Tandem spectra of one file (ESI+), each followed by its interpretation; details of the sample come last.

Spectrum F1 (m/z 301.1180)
high (over 30%): 148.076 [C9H10NO+ (C7H7NO3 lost)],241.097 [C14H13N2O2+ (C2H4O2 lost)],255.113 [C15H15N2O2+ (CH2O2 lost)],283.108 [C16H15N2O3+ (H2O lost)] | mid (10 to 30%): 226.074 [C13H10N2O2+•],227.118 [C14H15N2O+ (C2H2O3 lost)],240.089 [C14H12N2O2+•],273.160,301.118 [C16H17N2O4+ precursor] | low (up to 10%): 229.097 [C13H13N2O2+ (C3H4O2 lost)]
Result: C16H17N2O4+; most likely C16H16N2O4 as [M+H]+. No structure assigned. Elutes at 4.0 min.
Candidates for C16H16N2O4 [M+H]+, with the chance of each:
  0.15 C=CC1=C(C)C(=CC2=NC(=O)C(CCC(=O)O)=C2C)NC1=O
  0.85 other

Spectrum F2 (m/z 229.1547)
high (over 30%): 86.097 [C5H12N+ (C6H9NO3 lost)],116.071 [C5H10NO2+ (C6H11NO lost)],229.155 [C11H21N2O3+ precursor] | mid (10 to 30%): 212.092 | low (up to 10%): 84.081,123.117,142.086,183.092,184.097 [C9H14NO3+ (C2H7N lost)]
Result: C11H21N2O3+; most likely C11H20N2O3 as [M+H]+. No structure assigned. Likely class: Carboxylic acids and derivatives. Elutes at 0.4 min.
Candidates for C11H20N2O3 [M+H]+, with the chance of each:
  0.18 H-Ile-Pro-OH, CCC(C)C(N)C(=O)N1CCCC1C(=O)O
  0.14 Leucylproline, CC(C)CC(N)C(=O)N1CCCC1C(=O)O
  0.68 other

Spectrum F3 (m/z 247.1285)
high (over 30%): 86.097 [C5H12N+ (C5H7NO5 lost)] | mid (10 to 30%): 84.081 [C5H10N+ (C5H9NO5 lost)],104.053,116.071 [C5H10NO2+ (C5H9NO3 lost)],148.060 [C5H10NO4+ (C5H9NO lost)],247.130 [C10H19N2O5+ precursor] | low (up to 10%): 118.087 [C5H12NO2+ (C5H7NO3 lost)],132.102 [C6H14NO2+ (C4H5NO3 lost)],183.113 [C9H15N2O2+ (CH2O2 + H2O lost)],229.118 [C10H17N2O4+ (H2O lost)]
Result: C10H19N2O5+; most likely C10H18N2O5 as [M+H]+. No structure assigned. Elutes at 0.4 min.
Candidates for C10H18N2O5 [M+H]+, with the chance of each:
  0.10 Asp-Ile, CCC(C)C(NC(=O)C(N)CC(=O)O)C(=O)O
  0.04 Leu-Asp, CC(C)CC(N)C(=O)NC(CC(=O)O)C(=O)O
  0.03 aspartylleucine, CC(C)CC(NC(=O)C(N)CC(=O)O)C(=O)O
  0.83 other

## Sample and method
Species: Mus musculus
MS platform: Q Exactive
Time: day 47
Treatment: iron-deficient diet
Method: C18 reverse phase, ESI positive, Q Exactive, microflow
Material: feces
Extract: methanol-water (4:1)
Health: healthy
Title: 09182020 Mouse diet study microflow
Tags: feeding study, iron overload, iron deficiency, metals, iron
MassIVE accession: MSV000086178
